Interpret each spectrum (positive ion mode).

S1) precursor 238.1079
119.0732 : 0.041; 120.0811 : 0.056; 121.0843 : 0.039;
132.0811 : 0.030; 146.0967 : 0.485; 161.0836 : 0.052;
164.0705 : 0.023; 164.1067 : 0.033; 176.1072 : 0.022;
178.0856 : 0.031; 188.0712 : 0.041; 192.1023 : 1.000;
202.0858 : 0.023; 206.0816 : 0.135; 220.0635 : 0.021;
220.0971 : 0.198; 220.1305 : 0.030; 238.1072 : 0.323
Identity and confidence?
Ion C12H16NO4+, likely [M+H]+ of C12H15NO4; structure open. (p = 0.96). Eluted at 119 s.
Structure candidates for C12H15NO4 [M+H]+, most likely first: 1-carboxyethylphenylalanine, CC(NC(Cc1ccccc1)C(=O)O)C(=O)O (30%); something else (70%)
Peak formulas, by exact mass: 120.0811 C8H10N+; 146.0967 C10H12N+ loss of C2H4O4; 188.0712 C11H10NO2+ loss of CH6O2; 192.1023 C11H14NO2+ loss of CH2O2; 206.0816 C11H12NO3+ loss of CH4O; 220.0971 C12H14NO3+ loss of H2O; 238.1072 C12H16NO4+ (precursor)

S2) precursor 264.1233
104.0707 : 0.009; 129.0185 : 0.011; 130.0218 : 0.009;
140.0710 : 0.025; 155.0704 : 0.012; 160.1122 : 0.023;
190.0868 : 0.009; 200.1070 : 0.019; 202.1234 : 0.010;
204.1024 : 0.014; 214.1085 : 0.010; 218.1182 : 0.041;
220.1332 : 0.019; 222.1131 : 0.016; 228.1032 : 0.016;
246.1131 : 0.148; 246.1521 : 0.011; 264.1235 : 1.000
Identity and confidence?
Ion formula C14H18NO4+; adduct and structure open. (p = 1.00). Eluted at 125 s.
Peak formulas, by exact mass: 104.0707 C4H10NO2+; 129.0185 C5H5O4+; 140.0710 C7H10NO2+; 155.0704 C8H11O3+; 160.1122 C11H14N+; 190.0868 C11H12NO2+ loss of C3H6O2; 200.1070 C13H14NO+ loss of CH2O2 + H2O; 202.1234 C13H16NO+ loss of CH2O3; 204.1024 C12H14NO2+ loss of C2H4O2; 214.1085 C10H16NO4+ loss of C4H2; 218.1182 C13H16NO2+ loss of CH2O2; 220.1332 C13H18NO2+ loss of CO2; 222.1131 C12H16NO3+ loss of C2H2O; 228.1032 C14H14NO2+ loss of 2 H2O; 246.1131 C14H16NO3+ loss of H2O; 264.1235 C14H18NO4+ (precursor)

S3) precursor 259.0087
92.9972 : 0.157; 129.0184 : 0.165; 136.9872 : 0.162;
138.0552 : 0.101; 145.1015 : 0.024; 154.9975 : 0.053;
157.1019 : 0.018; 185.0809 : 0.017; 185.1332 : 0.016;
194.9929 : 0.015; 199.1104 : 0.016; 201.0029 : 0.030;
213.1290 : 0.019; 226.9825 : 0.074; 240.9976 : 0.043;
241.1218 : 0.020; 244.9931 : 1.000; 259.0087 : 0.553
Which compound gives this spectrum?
The ion is best explained as C9H7O9+. Eluted at 96 s.
Peak formulas, by exact mass: 129.0184 C5H5O4+; 240.9976 C9H5O8+ loss of H2O; 244.9931 C8H5O9+ loss of CH2; 259.0087 C9H7O9+ (precursor)

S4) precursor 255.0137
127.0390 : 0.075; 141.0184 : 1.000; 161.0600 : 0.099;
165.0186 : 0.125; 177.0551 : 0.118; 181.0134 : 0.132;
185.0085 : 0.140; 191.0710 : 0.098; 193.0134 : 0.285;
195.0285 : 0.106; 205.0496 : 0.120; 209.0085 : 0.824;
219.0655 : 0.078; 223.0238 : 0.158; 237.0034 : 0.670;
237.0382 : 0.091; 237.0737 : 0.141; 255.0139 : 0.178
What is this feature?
Ion formula C10H7O8+; adduct and structure open. (p = 0.99). Eluted at 92 s.
Peak formulas, by exact mass: 141.0184 C6H5O4+; 165.0186 C8H5O4+ loss of C2H2O4; 181.0134 C8H5O5+ loss of C2H2O3; 185.0085 C7H5O6+ loss of C3H2O2; 193.0134 C9H5O5+ loss of CH2O3; 209.0085 C9H5O6+ loss of CH2O2; 255.0139 C10H7O8+ (precursor)

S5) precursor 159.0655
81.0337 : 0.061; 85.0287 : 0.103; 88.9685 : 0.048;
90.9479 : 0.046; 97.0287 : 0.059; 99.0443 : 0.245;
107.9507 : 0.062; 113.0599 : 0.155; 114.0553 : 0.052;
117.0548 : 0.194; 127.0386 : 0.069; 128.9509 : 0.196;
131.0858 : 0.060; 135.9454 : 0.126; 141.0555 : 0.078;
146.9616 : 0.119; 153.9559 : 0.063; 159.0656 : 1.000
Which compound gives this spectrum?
Ion formula C7H11O4+; adduct and structure open. May be an in-source fragment. (p = 0.97). Eluted at 101 s.
Peak formulas, by exact mass: 81.0337 C5H5O+ loss of C2H6O3; 85.0287 C4H5O2+ loss of C3H6O2; 97.0287 C5H5O2+ loss of C2H6O2; 99.0443 C5H7O2+ loss of C2H4O2; 113.0599 C6H9O2+ loss of CH2O2; 117.0548 C5H9O3+ loss of C2H2O; 127.0386 C6H7O3+ loss of CH4O; 141.0555 C7H9O3+ loss of H2O; 159.0656 C7H11O4+ (precursor)

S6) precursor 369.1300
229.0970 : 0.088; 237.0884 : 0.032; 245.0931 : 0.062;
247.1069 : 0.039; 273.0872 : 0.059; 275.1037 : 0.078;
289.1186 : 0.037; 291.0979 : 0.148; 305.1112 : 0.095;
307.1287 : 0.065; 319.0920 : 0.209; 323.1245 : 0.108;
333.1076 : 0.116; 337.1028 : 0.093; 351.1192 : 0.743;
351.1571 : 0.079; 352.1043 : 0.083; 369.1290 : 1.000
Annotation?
Ion C16H21N2O8+, likely [M+H]+ of C16H20N2O8; structure open. (p = 0.83). Eluted at 117 s.
Peak formulas, by exact mass: 229.0970 C13H13N2O2+; 245.0931 C13H13N2O3+; 273.0872 C14H13N2O4+ loss of C2H8O4; 275.1037 C14H15N2O4+ loss of C2H6O4; 289.1186 C15H17N2O4+ loss of CH4O4; 291.0979 C14H15N2O5+ loss of C2H6O3; 305.1112 C12H19NO8+•; 307.1287 C15H19N2O5+ loss of CH2O3; 319.0920 C15H15N2O6+ loss of CH6O2; 323.1245 C15H19N2O6+ loss of CH2O2; 333.1076 C16H17N2O6+ loss of 2 H2O; 337.1028 C15H17N2O7+ loss of CH4O; 351.1192 C16H19N2O7+ loss of H2O; 369.1290 C16H21N2O8+ (precursor)

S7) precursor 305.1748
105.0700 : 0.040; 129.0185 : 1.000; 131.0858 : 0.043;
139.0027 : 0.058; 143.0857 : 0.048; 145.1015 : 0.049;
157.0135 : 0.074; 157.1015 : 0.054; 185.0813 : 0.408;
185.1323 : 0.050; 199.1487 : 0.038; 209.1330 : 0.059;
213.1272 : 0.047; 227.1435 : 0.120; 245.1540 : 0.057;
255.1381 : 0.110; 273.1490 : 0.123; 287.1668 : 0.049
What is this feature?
The ion is best explained as C18H25O4+. Eluted at 109 s.
Peak formulas, by exact mass: 105.0700 C8H9+; 129.0185 C5H5O4+; 143.0857 C11H11+; 157.1015 C12H13+; 185.0813 C9H13O4+; 185.1323 C14H17+; 209.1330 C16H17+ loss of C2H8O4; 213.1272 C15H17O+ loss of C3H8O3; 227.1435 C16H19O+ loss of C2H6O3; 245.1540 C16H21O2+ loss of C2H4O2; 255.1381 C17H19O2+ loss of CH6O2; 273.1490 C17H21O3+ loss of CH4O

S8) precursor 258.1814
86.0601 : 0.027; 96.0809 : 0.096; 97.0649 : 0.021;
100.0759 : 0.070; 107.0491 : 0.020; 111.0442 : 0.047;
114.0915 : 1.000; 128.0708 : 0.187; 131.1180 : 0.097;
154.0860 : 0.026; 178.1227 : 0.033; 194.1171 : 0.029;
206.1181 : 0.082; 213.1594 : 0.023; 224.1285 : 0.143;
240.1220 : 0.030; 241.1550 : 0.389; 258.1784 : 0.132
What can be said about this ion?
Ion C12H24N3O3+, likely [M+H]+ of C12H23N3O3; structure open. (p = 0.97). Eluted at 126 s.
Structure candidates for C12H23N3O3 [M+H]+, most likely first: NC(=O)CCCCCNC(=O)CCCCC(N)=O (in silico) (18%); something else (82%)
Peak formulas, by exact mass: 96.0809 C6H10N+; 100.0759 C5H10NO+; 111.0442 C6H7O2+; 114.0915 C6H12NO+; 128.0708 C6H10NO2+; 131.1180 C6H15N2O+; 241.1550 C12H21N2O3+ loss of NH3

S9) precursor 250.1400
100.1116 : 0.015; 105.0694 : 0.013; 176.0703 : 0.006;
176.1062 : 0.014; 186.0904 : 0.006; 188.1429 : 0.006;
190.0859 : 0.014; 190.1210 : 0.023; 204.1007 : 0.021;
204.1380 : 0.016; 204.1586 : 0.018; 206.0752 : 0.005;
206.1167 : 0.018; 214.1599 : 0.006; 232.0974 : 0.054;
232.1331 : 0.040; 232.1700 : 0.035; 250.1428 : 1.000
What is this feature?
No annotation. Eluted at 122 s.

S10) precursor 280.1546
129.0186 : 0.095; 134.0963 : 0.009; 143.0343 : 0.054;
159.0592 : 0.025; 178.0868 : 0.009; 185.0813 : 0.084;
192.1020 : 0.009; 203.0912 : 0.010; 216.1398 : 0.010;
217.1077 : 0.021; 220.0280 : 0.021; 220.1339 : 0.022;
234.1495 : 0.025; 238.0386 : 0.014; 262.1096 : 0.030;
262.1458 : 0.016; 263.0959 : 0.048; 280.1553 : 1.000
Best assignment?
Ion formula C15H22NO4+; adduct and structure open. (p = 0.95). Eluted at 105 s.
Peak formulas, by exact mass: 129.0186 C5H5O4+; 134.0963 C9H12N+; 143.0343 C6H7O4+; 178.0868 C10H12NO2+; 185.0813 C9H13O4+ loss of C6H9N; 192.1020 C11H14NO2+ loss of C4H8O2; 220.1339 C13H18NO2+ loss of C2H4O2; 234.1495 C14H20NO2+ loss of CH2O2; 280.1553 C15H22NO4+ (precursor)

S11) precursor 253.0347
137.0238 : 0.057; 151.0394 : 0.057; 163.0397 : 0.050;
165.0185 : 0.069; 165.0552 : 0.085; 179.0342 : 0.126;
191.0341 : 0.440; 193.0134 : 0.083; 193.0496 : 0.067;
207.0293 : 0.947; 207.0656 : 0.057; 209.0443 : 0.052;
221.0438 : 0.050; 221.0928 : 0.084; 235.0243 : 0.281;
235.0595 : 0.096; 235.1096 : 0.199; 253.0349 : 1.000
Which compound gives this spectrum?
Ion C11H9O7+, likely [M+H]+ of C11H8O7; structure open. (p = 0.86). Eluted at 120 s.
Peak formulas, by exact mass: 137.0238 C7H5O3+; 151.0394 C8H7O3+; 163.0397 C9H7O3+ loss of C2H2O4; 165.0185 C8H5O4+ loss of C3H4O3; 165.0552 C9H9O3+ loss of C2O4; 179.0342 C9H7O4+ loss of C2H2O3; 191.0341 C10H7O4+ loss of CH2O3; 193.0134 C9H5O5+ loss of C2H4O2; 207.0293 C10H7O5+ loss of CH2O2; 209.0443 C10H9O5+ loss of CO2; 235.0243 C11H7O6+ loss of H2O; 253.0349 C11H9O7+ (precursor)

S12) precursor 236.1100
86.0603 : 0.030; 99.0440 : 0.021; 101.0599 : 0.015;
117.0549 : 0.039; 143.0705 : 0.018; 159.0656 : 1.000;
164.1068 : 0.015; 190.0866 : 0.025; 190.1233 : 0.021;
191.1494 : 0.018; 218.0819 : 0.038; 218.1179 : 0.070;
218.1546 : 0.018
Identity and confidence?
Not annotated. Eluted at 119 s.

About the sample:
Source given for the study: environmental samples
MS platform: Q Exactive
Sample: extract: solid-phase extraction (PPL); setting: coral reef, Moorea; material: reef seawater dissolved organic matter (PPL extract)
Dataset: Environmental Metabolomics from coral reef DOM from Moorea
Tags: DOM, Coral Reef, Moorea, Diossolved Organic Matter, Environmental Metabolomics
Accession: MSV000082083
